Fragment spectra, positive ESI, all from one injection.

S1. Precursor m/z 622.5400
95.086:100 <C7H11+>
81.070:96 <C6H9+>
109.101:66 <C8H13+>
489.284:57
67.055:49 <C5H7+>
121.101:43
123.117:38 <C9H15+>
69.070:38 <C5H9+>
107.086:37 <C8H11+>
93.070:37 <C7H9+>
Assignment: The ion is C38H72NO5+. Observed at 6.9 min.

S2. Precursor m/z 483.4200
69.070:100 <C5H9+>
95.086:94 <C7H11+>
121.101:87
81.070:72 <C6H9+>
107.086:61 <C8H11+>
109.101:58 <C8H13+>
135.117:56 <C10H15+>
71.086:46 <C5H11+>
83.086:45 <C6H11+>
163.148:44 <C12H19+>
Assignment: Likely formula C33H54O2 ([M+H]+, ion C33H55O2+). Observed at 6.9 min.

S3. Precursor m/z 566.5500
264.269:100 <C18H34N+>
292.300:35 <C20H38N+>
282.279:26 <C18H36NO+>
310.309:17 <C20H40NO+>
236.238:9 <C16H30N+>
252.269:9 <C17H34N+>
82.065:6 <C5H8N+>
283.282:6
81.070:6 <C6H9+>
548.543:6 <C36H70NO2+ (H2O lost)>
Assignment: [M+H]+ of Cer 36:1;O2, C36H71NO3 (rule-based lipid annotation). Only the total of carbons and double bonds is known. Observed at 7.0 min.

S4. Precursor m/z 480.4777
238.253:100 <C16H32N+>
462.468:89 <C31H60NO+ (H2O lost)>
95.086:67 <C7H11+>
256.264:62 <C16H34NO+>
81.070:53 <C6H9+>
109.101:52 <C8H13+>
480.477:39 <precursor>
242.248:39 <C15H32NO+>
85.029:32 <C4H5O2+>
83.086:31 <C6H11+>
Assignment: The ion is C31H62NO2+. Likely class: Sphingolipids. Observed at 7.0 min.

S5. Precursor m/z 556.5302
538.519:100 <C34H68NO3+ (H2O lost)>
270.279:52 <C17H36NO+>
252.269:33 <C17H34N+>
520.509:24 <C34H66NO2+ (2 H2O lost)>
60.045:23 <C2H6NO+>
95.086:19 <C7H11+>
81.070:18 <C6H9+>
87.044:18 <C4H7O2+>
97.101:13 <C7H13+>
539.523:13
Assignment: Likely formula C34H69NO4 ([M+H]+, ion C34H70NO4+). Likely class: Sphingolipids. Observed at 7.0 min.

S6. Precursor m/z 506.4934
264.268:100 <C18H34N+>
252.269:12 <C17H34N+>
282.278:10 <C18H36NO+>
506.495:5 <precursor>
265.272:5
82.065:4 <C5H8N+>
95.086:3
81.070:3
242.248:2
67.055:2
Assignment: [M+H-H2O]+ of Cer 18:1;O2/15:0, C33H65NO3 (rule-based lipid annotation). Observed at 7.2 min.

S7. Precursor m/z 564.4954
564.497:100 <precursor>
310.310:13 <C20H40NO+>
282.279:13 <C18H36NO+>
60.045:5 <C2H6NO+>
281.294:4
309.326:3
299.306:3
327.336:3
280.263:3 <C18H34NO+>
95.086:2 <C7H11+>
Assignment: Lipid Cer 33:0;O3 (C33H67NO4, [M+Na]+); chains and positions are not fixed. This ion alone may not settle the call. Observed at 7.3 min.

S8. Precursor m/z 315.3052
95.086:100 <C7H11+>
109.101:78 <C8H13+>
81.070:73 <C6H9+>
135.117:64 <C10H15+ (C13H24 lost)>
149.133:58 <C11H17+ (C12H22 lost)>
121.101:42
123.117:38 <C9H15+ (C14H24 lost)>
315.305:34 <precursor>
163.148:34 <C12H19+ (C11H20 lost)>
67.055:23 <C5H7+>
Assignment: The ion is C23H39+. Observed at 7.3 min.

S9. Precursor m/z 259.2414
149.133:100 <C11H17+ (C8H14 lost)>
163.148:72 <C12H19+ (C7H12 lost)>
135.117:68 <C10H15+ (C9H16 lost)>
259.242:62 <precursor>
95.086:58 <C7H11+ (C12H20 lost)>
81.070:51 <C6H9+ (C13H22 lost)>
109.101:50 <C8H13+ (C11H18 lost)>
121.101:40
107.086:26 <C8H11+ (C11H20 lost)>
123.117:22 <C9H15+ (C10H16 lost)>
Assignment: The ion is C19H31+. Observed at 7.4 min.

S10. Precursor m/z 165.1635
109.101:100 <C8H13+ (C4H8 lost)>
95.086:76 <C7H11+ (C5H10 lost)>
124.087:60
122.071:53
81.070:36 <C6H9+ (C6H12 lost)>
67.055:24 <C5H7+ (C7H14 lost)>
83.086:15 <C6H11+ (C6H10 lost)>
69.070:13 <C5H9+ (C7H12 lost)>
83.061:11
148.087:9
Assignment: The ion is C12H21+. Observed at 7.4 min.
Ranked candidates for C12H22O [M+H-H2O]+: Geosmin, CC1CCCC2(C)CCCCC12O (6%) | dodeca-3,5-dien-2-ol, CCCCCCC=CC=CC(C)O (6%) | CCC=CC=CC(O)CCCCC (in silico) (3%) | something else (85%)

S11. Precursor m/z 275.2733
95.086:100 <C7H11+ (C13H24 lost)>
109.101:91 <C8H13+ (C12H22 lost)>
81.070:79 <C6H9+ (C14H26 lost)>
149.133:65 <C11H17+ (C9H18 lost)>
123.117:55 <C9H15+ (C11H20 lost)>
135.117:52 <C10H15+ (C10H20 lost)>
275.273:49 <precursor>
121.101:35
163.148:35 <C12H19+ (C8H16 lost)>
69.070:31 <C5H9+>
Assignment: The ion is C20H35+. Observed at 7.4 min.

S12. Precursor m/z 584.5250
524.504:100 <C33H66NO3+ (C2H4O2 lost)>
252.269:78 <C17H34N+>
270.279:59 <C17H36NO+>
566.514:33 <C35H68NO4+ (H2O lost)>
95.086:27 <C7H11+>
60.045:26 <C2H6NO+>
81.070:25 <C6H9+>
272.258:24 <C16H34NO2+>
83.086:18 <C6H11+>
97.101:16 <C7H13+>
Assignment: The ion is C35H70NO5+. Observed at 7.5 min.

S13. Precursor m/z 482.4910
240.269:100 <C16H34N+>
464.482:33 <C31H62NO+ (H2O lost)>
258.279:18 <C16H36NO+>
482.493:9 <precursor>
83.086:8 <C6H11+>
69.070:8 <C5H9+>
97.101:8 <C7H13+>
85.029:8 <C4H5O2+>
57.070:6 <C4H9+>
242.248:5 <C15H32NO+>
Assignment: Likely formula C31H63NO2 ([M+H]+, ion C31H64NO2+). Observed at 7.6 min.

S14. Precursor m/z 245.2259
149.133:100 <C11H17+ (C7H12 lost)>
135.117:91 <C10H15+ (C8H14 lost)>
121.101:46
245.226:46 <precursor>
95.086:42 <C7H11+ (C11H18 lost)>
81.070:32 <C6H9+ (C12H20 lost)>
109.101:30 <C8H13+ (C10H16 lost)>
163.148:29 <C12H19+ (C6H10 lost)>
189.164:22 <C14H21+ (C4H8 lost)>
93.070:19 <C7H9+ (C11H20 lost)>
Assignment: The ion is C18H29+. Observed at 7.7 min.

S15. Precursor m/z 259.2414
149.133:100 <C11H17+ (C8H14 lost)>
163.148:78 <C12H19+ (C7H12 lost)>
135.117:70 <C10H15+ (C9H16 lost)>
81.070:64 <C6H9+ (C13H22 lost)>
95.086:53 <C7H11+ (C12H20 lost)>
109.101:43 <C8H13+ (C11H18 lost)>
259.242:42 <precursor>
121.101:41
155.975:33
123.117:32 <C9H15+ (C10H16 lost)>
Assignment: The ion is C19H31+. Observed at 7.7 min.

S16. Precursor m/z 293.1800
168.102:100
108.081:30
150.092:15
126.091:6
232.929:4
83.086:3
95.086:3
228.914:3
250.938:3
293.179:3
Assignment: Unknown. Observed at 8.2 min.

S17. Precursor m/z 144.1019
127.075:100 <C7H11O2+ (NH3 lost)>
83.086:82 <C6H11+ (CH3NO2 lost)>
55.055:78 <C4H7+ (C3H7NO2 lost)>
84.960:60
144.102:51 <precursor>
97.101:43
81.070:20 <C6H9+ (CH5NO2 lost)>
69.070:19 <C5H9+ (C2H5NO2 lost)>
71.050:19 <C4H7O+ (C3H7NO lost)>
125.096:17
Assignment: Ion formula probably C7H14NO2+. Observed at 8.5 min.

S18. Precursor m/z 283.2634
57.070:100 <C4H9+>
95.086:77 <C7H11+ (C11H24O2 lost)>
83.086:77 <C6H11+>
71.086:76 <C5H11+>
81.070:74 <C6H9+>
69.070:74 <C5H9+>
97.101:65 <C7H13+ (C11H22O2 lost)>
135.117:63 <C10H15+ (C8H20O2 lost)>
121.101:55
107.086:52 <C8H11+ (C10H24O2 lost)>
Assignment: The ion is C18H35O2+. Observed at 8.5 min.

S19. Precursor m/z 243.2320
57.070:100 <C4H9+ (C11H22O2 lost)>
71.086:46 <C5H11+ (C10H20O2 lost)>
95.086:38 <C7H11+ (C8H20O2 lost)>
85.102:33 <C6H13+ (C9H18O2 lost)>
69.070:33 <C5H9+ (C10H22O2 lost)>
243.233:30 <precursor>
55.055:29 <C4H7+ (C11H24O2 lost)>
89.060:26
81.070:25 <C6H9+ (C9H22O2 lost)>
83.086:24 <C6H11+ (C9H20O2 lost)>
Assignment: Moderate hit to Pentadecanoic acid, CCCCCCCCCCCCCCC(=O)O; C15H30O2 as [M+H]+. The formula is firmer than the structure. Shorthand FA 15:0. Chain isomers are possible. (Lipids and lipid-like molecules > Fatty Acyls). Observed at 8.6 min.

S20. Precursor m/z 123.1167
81.070:100 <C6H9+ (C3H6 lost)>
95.049:62
67.055:37 <C5H7+ (C4H8 lost)>
79.054:33 <C6H7+ (C3H8 lost)>
95.086:28 <C7H11+ (C2H4 lost)>
82.053:27
123.117:22 <precursor>
105.070:10
55.055:8 <C4H7+ (C5H8 lost)>
96.044:7
Assignment: The ion is C9H15+. Observed at 8.8 min.

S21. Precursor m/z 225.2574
57.070:100 <C4H9+ (C12H24 lost)>
71.086:83 <C5H11+ (C11H22 lost)>
95.086:50
85.101:44 <C6H13+ (C10H20 lost)>
81.070:39
109.101:28
69.070:28 <C5H9+ (C11H24 lost)>
207.138:22
67.055:19
111.969:18
Assignment: The ion is C16H33+. Observed at 8.9 min.

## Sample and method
Species: Homo sapiens
MS platform: Q Exactive
This injection: method: C18 positive ESI, Q Exactive; extract: ethanol-water (9:1); material: feces; clinical group: healthy
Project: Amerindians UrbanizationGradient
